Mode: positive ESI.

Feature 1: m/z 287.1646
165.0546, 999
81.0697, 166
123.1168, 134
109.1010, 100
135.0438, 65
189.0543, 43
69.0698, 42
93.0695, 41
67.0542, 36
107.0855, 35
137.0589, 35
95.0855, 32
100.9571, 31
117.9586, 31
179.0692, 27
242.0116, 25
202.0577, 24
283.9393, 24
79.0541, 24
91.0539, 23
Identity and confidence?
The ion is C18H23O3+. Elutes at 580 s.
Assigned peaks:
69.0698 C5H9+
81.0697 C6H9+
93.0695 C7H9+
109.1010 C8H13+
123.1168 C9H15+
135.0438 C8H7O2+
165.0546 C9H9O3+
189.0543 C11H9O3+ (C7H14 lost)

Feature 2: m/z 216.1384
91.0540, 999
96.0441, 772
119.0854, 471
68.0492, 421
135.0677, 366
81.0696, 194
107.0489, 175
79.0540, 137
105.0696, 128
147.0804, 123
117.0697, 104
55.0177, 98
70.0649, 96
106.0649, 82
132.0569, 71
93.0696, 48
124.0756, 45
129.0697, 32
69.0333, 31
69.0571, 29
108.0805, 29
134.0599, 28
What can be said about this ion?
Likely formula C14H17NO ([M+H]+, ion C14H18NO+). Elutes at 593 s.
Assigned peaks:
55.0177 C3H3O+
68.0492 C4H6N+
70.0649 C4H8N+
79.0540 C6H7+
81.0696 C6H9+
91.0540 C7H7+
93.0696 C7H9+
96.0441 C5H6NO+
105.0696 C8H9+
106.0649 C7H8N+
107.0489 C7H7O+
117.0697 C9H9+ (C5H9NO lost)
119.0854 C9H11+ (C5H7NO lost)
124.0756 C7H10NO+ (C7H8 lost)
135.0677 C8H9NO+•
147.0804 C10H11O+ (C4H7N lost)
Possible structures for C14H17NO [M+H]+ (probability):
CC=CC=CC=CC=CC(=O)N1C=CCC1 (in silico) (14%)
not listed (86%)

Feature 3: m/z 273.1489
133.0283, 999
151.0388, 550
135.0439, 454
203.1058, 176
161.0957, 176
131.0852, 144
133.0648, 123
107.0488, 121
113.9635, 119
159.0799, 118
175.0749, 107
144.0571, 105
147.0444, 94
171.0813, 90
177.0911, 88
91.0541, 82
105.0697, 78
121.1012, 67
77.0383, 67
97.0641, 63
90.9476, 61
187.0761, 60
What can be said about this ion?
The ion is C17H21O3+. Elutes at 597 s.
Assigned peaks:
77.0383 C6H5+
91.0541 C7H7+
97.0641 C6H9O+
105.0697 C8H9+
107.0488 C7H7O+
121.1012 C9H13+
131.0852 C10H11+
133.0283 C8H5O2+
133.0648 C9H9O+
135.0439 C8H7O2+
144.0571 C10H8O+•
147.0444 C9H7O2+
151.0388 C8H7O3+
159.0799 C11H11O+
161.0957 C11H13O+
175.0749 C11H11O2+ (C6H10O lost)
177.0911 C11H13O2+ (C6H8O lost)
203.1058 C13H15O2+ (C4H6O lost)

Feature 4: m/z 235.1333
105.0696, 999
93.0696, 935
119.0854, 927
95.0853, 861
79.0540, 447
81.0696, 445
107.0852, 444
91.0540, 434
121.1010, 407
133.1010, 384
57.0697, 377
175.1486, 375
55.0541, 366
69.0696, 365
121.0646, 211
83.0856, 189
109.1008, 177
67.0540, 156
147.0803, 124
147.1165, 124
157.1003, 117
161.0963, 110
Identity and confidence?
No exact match. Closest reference: Eremofortin B, CC(C)=C1CC2(C)C(=CC1=O)C1OC1C(O)C2C ([M+H]+ 249.1485), shifted by -14.0157 (-CH2). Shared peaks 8, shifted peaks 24. That gives C14H18O3 ([M+H]+). The link is tentative. Elutes at 605 s.
Assigned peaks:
55.0541 C4H7+
67.0540 C5H7+
69.0696 C5H9+
79.0540 C6H7+
81.0696 C6H9+
91.0540 C7H7+
93.0696 C7H9+
95.0853 C7H11+
105.0696 C8H9+
107.0852 C8H11+
109.1008 C8H13+
119.0854 C9H11+
121.0646 C8H9O+
121.1010 C9H13+
133.1010 C10H13+
147.0803 C10H11O+ (C4H8O2 lost)
147.1165 C11H15+ (C3H4O3 lost)
157.1003 C12H13+ (C2H6O3 lost)
161.0963 C11H13O+ (C3H6O2 lost)

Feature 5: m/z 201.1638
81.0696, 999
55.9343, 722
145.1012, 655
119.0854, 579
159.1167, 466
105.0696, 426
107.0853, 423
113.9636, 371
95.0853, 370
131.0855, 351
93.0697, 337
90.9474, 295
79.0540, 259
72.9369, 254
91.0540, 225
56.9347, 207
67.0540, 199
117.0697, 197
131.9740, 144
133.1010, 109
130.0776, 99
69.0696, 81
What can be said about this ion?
The ion is C15H21+. Elutes at 607 s.
Assigned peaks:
67.0540 C5H7+
69.0696 C5H9+
79.0540 C6H7+
81.0696 C6H9+
91.0540 C7H7+
93.0697 C7H9+
95.0853 C7H11+
105.0696 C8H9+ (C7H12 lost)
107.0853 C8H11+ (C7H10 lost)
117.0697 C9H9+ (C6H12 lost)
119.0854 C9H11+ (C6H10 lost)
131.0855 C10H11+ (C5H10 lost)
133.1010 C10H13+ (C5H8 lost)
145.1012 C11H13+ (C4H8 lost)
159.1167 C12H15+ (C3H6 lost)

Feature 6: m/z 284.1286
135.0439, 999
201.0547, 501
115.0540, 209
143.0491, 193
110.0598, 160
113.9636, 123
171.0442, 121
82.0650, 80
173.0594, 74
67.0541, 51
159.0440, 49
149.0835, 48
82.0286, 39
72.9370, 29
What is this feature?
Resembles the [M+H]+ spectrum of Piperine (O=C(C=CC=Cc1ccc2c(c1)OCO2)N1CCCCC1, m/z 286.1438); the precursor differs by -H2. (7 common, 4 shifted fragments) So [M+H]+ of C17H17NO3. Probably two fewer hydrogens (one more ring or double bond); the site is not known. The formula is firmer than the structure. Elutes at 607 s.
Assigned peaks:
67.0541 C5H7+
82.0650 C5H8N+
110.0598 C6H8NO+
115.0540 C9H7+
135.0439 C8H7O2+
143.0491 C10H7O+
159.0440 C10H7O2+
171.0442 C11H7O2+
173.0594 C11H9O2+
201.0547 C12H9O3+ (C5H9N lost)

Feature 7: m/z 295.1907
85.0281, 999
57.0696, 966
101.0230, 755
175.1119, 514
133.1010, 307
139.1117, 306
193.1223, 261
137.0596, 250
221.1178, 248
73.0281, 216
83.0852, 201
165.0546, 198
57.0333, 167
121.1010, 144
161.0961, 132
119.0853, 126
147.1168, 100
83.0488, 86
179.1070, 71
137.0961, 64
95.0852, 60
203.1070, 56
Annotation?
The ion is C17H27O4+. Elutes at 609 s.
Assigned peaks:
57.0333 C3H5O+
57.0696 C4H9+
73.0281 C3H5O2+
83.0488 C5H7O+
83.0852 C6H11+
85.0281 C4H5O2+
95.0852 C7H11+
101.0230 C4H5O3+
119.0853 C9H11+
121.1010 C9H13+
133.1010 C10H13+
137.0596 C8H9O2+
137.0961 C9H13O+
139.1117 C9H15O+
147.1168 C11H15+
161.0961 C11H13O+
165.0546 C9H9O3+
175.1119 C12H15O+
179.1070 C11H15O2+
193.1223 C12H17O2+
221.1178 C13H17O3+ (C4H10O lost)

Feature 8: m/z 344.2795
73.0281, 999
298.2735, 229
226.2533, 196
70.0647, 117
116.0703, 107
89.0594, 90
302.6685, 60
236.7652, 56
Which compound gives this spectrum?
Best ion formula, uncertain: C19H38NO4+. Elutes at 629 s.
Assigned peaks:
70.0647 C4H8N+
73.0281 C3H5O2+
116.0703 C5H10NO2+
226.2533 C15H32N+
298.2735 C18H36NO2+ (CH2O2 lost)

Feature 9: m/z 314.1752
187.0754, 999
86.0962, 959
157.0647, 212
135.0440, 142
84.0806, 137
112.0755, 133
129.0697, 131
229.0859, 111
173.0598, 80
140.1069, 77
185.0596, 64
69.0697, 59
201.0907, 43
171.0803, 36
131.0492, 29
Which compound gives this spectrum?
The ion is C19H24NO3+. Elutes at 631 s.
Assigned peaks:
69.0697 C5H9+
84.0806 C5H10N+
86.0962 C5H12N+
112.0755 C6H10NO+
129.0697 C10H9+
135.0440 C8H7O2+
140.1069 C8H14NO+
157.0647 C11H9O+
173.0598 C11H9O2+
185.0596 C12H9O2+
187.0754 C12H11O2+
201.0907 C13H13O2+
229.0859 C14H13O3+ (C5H11N lost)

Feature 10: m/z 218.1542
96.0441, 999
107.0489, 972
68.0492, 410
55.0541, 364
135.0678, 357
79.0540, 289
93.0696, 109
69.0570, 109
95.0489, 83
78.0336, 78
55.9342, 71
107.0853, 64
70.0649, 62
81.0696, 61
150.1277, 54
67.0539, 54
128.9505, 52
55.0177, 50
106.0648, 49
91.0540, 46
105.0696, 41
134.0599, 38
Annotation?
Likely formula C14H19NO ([M+H]+, ion C14H20NO+). Elutes at 633 s.
Assigned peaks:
55.0177 C3H3O+
55.0541 C4H7+
67.0539 C5H7+
68.0492 C4H6N+
70.0649 C4H8N+
78.0336 C5H4N+
79.0540 C6H7+
81.0696 C6H9+
91.0540 C7H7+
93.0696 C7H9+
95.0489 C6H7O+
96.0441 C5H6NO+
105.0696 C8H9+
106.0648 C7H8N+
107.0489 C7H7O+
107.0853 C8H11+
135.0678 C8H9NO+•
150.1277 C10H16N+ (C4H4O lost)
Possible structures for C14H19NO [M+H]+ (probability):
CCCC=CC=CC=CC(=O)N1C=CCC1 (in silico) (12%)
7-pent-1-en-2-yl-1,6,9,9a-tetrahydroquinolizin-4-one, C=C(CCC)C1=CCC2CC=CC(=O)N2C1 (5%)
not listed (83%)

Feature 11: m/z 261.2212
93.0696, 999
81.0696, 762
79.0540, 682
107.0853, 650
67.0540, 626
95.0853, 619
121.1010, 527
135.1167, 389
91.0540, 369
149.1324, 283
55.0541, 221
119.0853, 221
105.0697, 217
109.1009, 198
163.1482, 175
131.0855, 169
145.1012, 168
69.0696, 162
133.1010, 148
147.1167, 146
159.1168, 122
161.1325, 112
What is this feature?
The ion is C18H29O+. Elutes at 636 s.
Assigned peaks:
55.0541 C4H7+
67.0540 C5H7+
69.0696 C5H9+
79.0540 C6H7+
81.0696 C6H9+
91.0540 C7H7+
93.0696 C7H9+
95.0853 C7H11+
105.0697 C8H9+
107.0853 C8H11+
109.1009 C8H13+
119.0853 C9H11+
121.1010 C9H13+
131.0855 C10H11+
133.1010 C10H13+
135.1167 C10H15+
145.1012 C11H13+
147.1167 C11H15+
149.1324 C11H17+
159.1168 C12H15+
161.1325 C12H17+
163.1482 C12H19+ (C6H10O lost)

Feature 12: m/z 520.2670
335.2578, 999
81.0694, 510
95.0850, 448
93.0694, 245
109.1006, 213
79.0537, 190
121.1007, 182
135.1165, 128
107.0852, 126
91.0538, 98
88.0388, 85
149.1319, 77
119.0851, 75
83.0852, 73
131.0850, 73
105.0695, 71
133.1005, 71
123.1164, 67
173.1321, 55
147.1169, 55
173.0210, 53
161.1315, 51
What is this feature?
The ion is C24H43NO9P+. Elutes at 639 s.
Assigned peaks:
79.0537 C6H7+
81.0694 C6H9+
83.0852 C6H11+
88.0388 C3H6NO2+
91.0538 C7H7+
93.0694 C7H9+
95.0850 C7H11+
105.0695 C8H9+
107.0852 C8H11+
109.1006 C8H13+
119.0851 C9H11+
121.1007 C9H13+
123.1164 C9H15+
131.0850 C10H11+
133.1005 C10H13+
135.1165 C10H15+
147.1169 C11H15+
149.1319 C11H17+
161.1315 C12H17+
173.0210 C3H10O6P+
173.1321 C13H17+
335.2578 C21H35O3+

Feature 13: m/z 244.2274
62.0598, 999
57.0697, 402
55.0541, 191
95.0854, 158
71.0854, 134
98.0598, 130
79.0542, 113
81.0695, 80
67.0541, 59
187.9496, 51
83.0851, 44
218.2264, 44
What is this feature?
Fragments are those of a N-acylethanolamine. Mass fits NAE 12:0, C14H29NO2, as [M+H]+. Elutes at 647 s.
Assigned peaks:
55.0541 C4H7+
57.0697 C4H9+
62.0598 C2H8NO+
67.0541 C5H7+
71.0854 C5H11+
79.0542 C6H7+
81.0695 C6H9+
83.0851 C6H11+
95.0854 C7H11+
98.0598 C5H8NO+

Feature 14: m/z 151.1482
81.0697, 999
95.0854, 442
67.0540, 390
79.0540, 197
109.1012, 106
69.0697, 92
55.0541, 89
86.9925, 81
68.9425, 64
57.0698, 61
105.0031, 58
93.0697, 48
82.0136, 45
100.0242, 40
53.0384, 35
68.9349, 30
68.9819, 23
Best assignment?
The ion is C11H19+. Elutes at 664 s.
Assigned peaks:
55.0541 C4H7+ (C7H12 lost)
57.0698 C4H9+ (C7H10 lost)
67.0540 C5H7+ (C6H12 lost)
69.0697 C5H9+ (C6H10 lost)
79.0540 C6H7+ (C5H12 lost)
81.0697 C6H9+ (C5H10 lost)
93.0697 C7H9+ (C4H10 lost)
95.0854 C7H11+ (C4H8 lost)
109.1012 C8H13+ (C3H6 lost)

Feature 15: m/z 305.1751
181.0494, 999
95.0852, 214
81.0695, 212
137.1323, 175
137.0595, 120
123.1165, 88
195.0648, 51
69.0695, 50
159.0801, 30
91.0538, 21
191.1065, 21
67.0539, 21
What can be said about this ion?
The ion is C18H25O4+. Elutes at 670 s.
Assigned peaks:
69.0695 C5H9+
81.0695 C6H9+
95.0852 C7H11+
123.1165 C9H15+
137.0595 C8H9O2+
137.1323 C10H17+
181.0494 C9H9O4+
195.0648 C10H11O4+

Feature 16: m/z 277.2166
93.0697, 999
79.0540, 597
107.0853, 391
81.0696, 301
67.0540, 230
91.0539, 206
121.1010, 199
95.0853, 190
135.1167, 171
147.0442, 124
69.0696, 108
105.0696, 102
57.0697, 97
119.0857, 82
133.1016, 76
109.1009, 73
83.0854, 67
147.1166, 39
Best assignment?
The ion is C18H29O2+. Elutes at 673 s.
Assigned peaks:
57.0697 C4H9+
67.0540 C5H7+
69.0696 C5H9+
79.0540 C6H7+
81.0696 C6H9+
83.0854 C6H11+
91.0539 C7H7+
93.0697 C7H9+
95.0853 C7H11+
105.0696 C8H9+
107.0853 C8H11+
109.1009 C8H13+
119.0857 C9H11+
121.1010 C9H13+
133.1016 C10H13+
135.1167 C10H15+

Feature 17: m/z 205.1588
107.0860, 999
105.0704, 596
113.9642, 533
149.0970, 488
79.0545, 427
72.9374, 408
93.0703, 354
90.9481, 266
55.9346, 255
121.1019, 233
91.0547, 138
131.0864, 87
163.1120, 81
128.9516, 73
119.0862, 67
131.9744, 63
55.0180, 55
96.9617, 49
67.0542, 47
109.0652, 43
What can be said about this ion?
The ion is C14H21O+. Elutes at 675 s.
Assigned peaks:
55.0180 C3H3O+
67.0542 C5H7+
79.0545 C6H7+
91.0547 C7H7+
93.0703 C7H9+
105.0704 C8H9+
107.0860 C8H11+ (C6H10O lost)
109.0652 C7H9O+ (C7H12 lost)
119.0862 C9H11+ (C5H10O lost)
121.1019 C9H13+ (C5H8O lost)
163.1120 C11H15O+ (C3H6 lost)

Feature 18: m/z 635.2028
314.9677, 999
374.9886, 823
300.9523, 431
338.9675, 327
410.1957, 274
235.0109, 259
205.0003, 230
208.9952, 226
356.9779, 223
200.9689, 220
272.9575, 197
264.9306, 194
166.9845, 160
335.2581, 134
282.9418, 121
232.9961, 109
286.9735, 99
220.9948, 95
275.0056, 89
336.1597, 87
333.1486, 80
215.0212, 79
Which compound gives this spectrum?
No confident match or formula. Elutes at 676 s.

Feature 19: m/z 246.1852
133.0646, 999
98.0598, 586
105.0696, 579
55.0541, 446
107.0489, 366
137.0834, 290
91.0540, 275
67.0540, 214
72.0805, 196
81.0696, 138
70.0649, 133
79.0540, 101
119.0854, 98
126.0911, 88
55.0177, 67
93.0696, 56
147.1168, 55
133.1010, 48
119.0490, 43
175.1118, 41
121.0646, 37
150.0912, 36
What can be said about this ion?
The ion is C16H24NO+. Elutes at 685 s.
Assigned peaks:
55.0177 C3H3O+
55.0541 C4H7+
67.0540 C5H7+
70.0649 C4H8N+
72.0805 C4H10N+
79.0540 C6H7+
81.0696 C6H9+
91.0540 C7H7+
93.0696 C7H9+
98.0598 C5H8NO+
105.0696 C8H9+
107.0489 C7H7O+
119.0490 C8H7O+
119.0854 C9H11+
126.0911 C7H12NO+
133.0646 C9H9O+
133.1010 C10H13+
137.0834 C8H11NO+•
147.1168 C11H15+ (C5H9NO lost)
175.1118 C12H15O+ (C4H9N lost)

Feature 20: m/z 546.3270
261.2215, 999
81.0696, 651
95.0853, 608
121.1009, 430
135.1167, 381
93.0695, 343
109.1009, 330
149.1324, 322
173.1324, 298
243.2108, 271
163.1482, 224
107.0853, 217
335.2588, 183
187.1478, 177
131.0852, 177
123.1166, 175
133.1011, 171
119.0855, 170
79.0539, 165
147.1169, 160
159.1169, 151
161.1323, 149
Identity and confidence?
Likely formula C27H44O10 ([M+NH4]+, ion C27H48NO10+). Class: Fatty Acyls. Elutes at 693 s.
Assigned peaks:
79.0539 C6H7+
81.0696 C6H9+
93.0695 C7H9+
95.0853 C7H11+
107.0853 C8H11+
109.1009 C8H13+
119.0855 C9H11+
121.1009 C9H13+
123.1166 C9H15+
131.0852 C10H11+
133.1011 C10H13+
135.1167 C10H15+
147.1169 C11H15+
149.1324 C11H17+
159.1169 C12H15+
161.1323 C12H17+
163.1482 C12H19+
173.1324 C13H17+
187.1478 C14H19+
243.2108 C18H27+
261.2215 C18H29O+
335.2588 C24H33N+•

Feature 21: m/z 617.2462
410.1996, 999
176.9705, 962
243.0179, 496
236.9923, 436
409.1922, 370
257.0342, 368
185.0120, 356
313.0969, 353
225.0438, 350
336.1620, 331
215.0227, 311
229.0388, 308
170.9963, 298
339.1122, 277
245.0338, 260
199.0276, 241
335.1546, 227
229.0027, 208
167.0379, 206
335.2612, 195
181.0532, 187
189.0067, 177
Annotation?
No annotation. Elutes at 694 s.

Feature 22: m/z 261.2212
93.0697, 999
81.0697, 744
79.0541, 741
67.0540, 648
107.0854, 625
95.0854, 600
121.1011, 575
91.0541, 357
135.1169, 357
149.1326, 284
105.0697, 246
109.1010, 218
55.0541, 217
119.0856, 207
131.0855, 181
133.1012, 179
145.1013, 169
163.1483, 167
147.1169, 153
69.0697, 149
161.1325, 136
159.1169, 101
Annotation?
The ion is C18H29O+. Elutes at 695 s.
Assigned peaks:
55.0541 C4H7+
67.0540 C5H7+
69.0697 C5H9+
79.0541 C6H7+
81.0697 C6H9+
91.0541 C7H7+
93.0697 C7H9+
95.0854 C7H11+
105.0697 C8H9+
107.0854 C8H11+
109.1010 C8H13+
119.0856 C9H11+
121.1011 C9H13+
131.0855 C10H11+
133.1012 C10H13+
135.1169 C10H15+
145.1013 C11H13+
147.1169 C11H15+
149.1326 C11H17+
159.1169 C12H15+
161.1325 C12H17+
163.1483 C12H19+ (C6H10O lost)

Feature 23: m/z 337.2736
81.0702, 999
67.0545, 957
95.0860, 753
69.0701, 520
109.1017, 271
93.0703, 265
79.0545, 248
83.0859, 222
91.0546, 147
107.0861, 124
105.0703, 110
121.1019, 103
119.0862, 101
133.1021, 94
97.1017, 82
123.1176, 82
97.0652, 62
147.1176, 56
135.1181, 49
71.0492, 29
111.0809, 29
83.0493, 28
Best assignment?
[M+H-H2O]+ of MG 18:2, C21H38O4. Elutes at 699 s.
Assigned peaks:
67.0545 C5H7+
69.0701 C5H9+
79.0545 C6H7+
81.0702 C6H9+
83.0859 C6H11+
91.0546 C7H7+
93.0703 C7H9+
95.0860 C7H11+
97.0652 C6H9O+
97.1017 C7H13+
105.0703 C8H9+
107.0861 C8H11+
109.1017 C8H13+
119.0862 C9H11+
121.1019 C9H13+

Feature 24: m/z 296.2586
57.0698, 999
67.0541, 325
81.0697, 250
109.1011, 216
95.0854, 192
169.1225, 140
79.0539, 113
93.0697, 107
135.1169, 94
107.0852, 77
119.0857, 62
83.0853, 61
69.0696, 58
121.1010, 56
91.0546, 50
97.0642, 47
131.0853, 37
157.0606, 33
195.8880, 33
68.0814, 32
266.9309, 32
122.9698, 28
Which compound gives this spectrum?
The ion is C18H34NO2+. Elutes at 700 s.
Assigned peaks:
57.0698 C4H9+
67.0541 C5H7+
69.0696 C5H9+
79.0539 C6H7+
81.0697 C6H9+
83.0853 C6H11+
91.0546 C7H7+
93.0697 C7H9+
95.0854 C7H11+
97.0642 C6H9O+
107.0852 C8H11+
109.1011 C8H13+
119.0857 C9H11+
121.1010 C9H13+
135.1169 C10H15+
169.1225 C10H17O2+

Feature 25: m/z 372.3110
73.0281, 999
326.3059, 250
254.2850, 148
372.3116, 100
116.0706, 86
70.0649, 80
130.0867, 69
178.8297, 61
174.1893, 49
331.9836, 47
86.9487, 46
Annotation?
The ion is C21H42NO4+. Elutes at 701 s.
Assigned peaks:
70.0649 C4H8N+
73.0281 C3H5O2+
116.0706 C5H10NO2+
130.0867 C6H12NO2+
326.3059 C20H40NO2+ (CH2O2 lost)
372.3116 C21H42NO4+ precursor

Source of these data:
Source: Piper
Mass spectrometer: Orbitrap ID-X
Preparation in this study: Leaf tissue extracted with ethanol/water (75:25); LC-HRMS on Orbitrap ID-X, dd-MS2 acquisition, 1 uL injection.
Sample: material: leaf; extract: ethanol/water 75:25; method: LC-HRMS Orbitrap ID-X, dd-MS2, 1 uL injection
Title: Piper Plants LC-HRMS Screening
Tags: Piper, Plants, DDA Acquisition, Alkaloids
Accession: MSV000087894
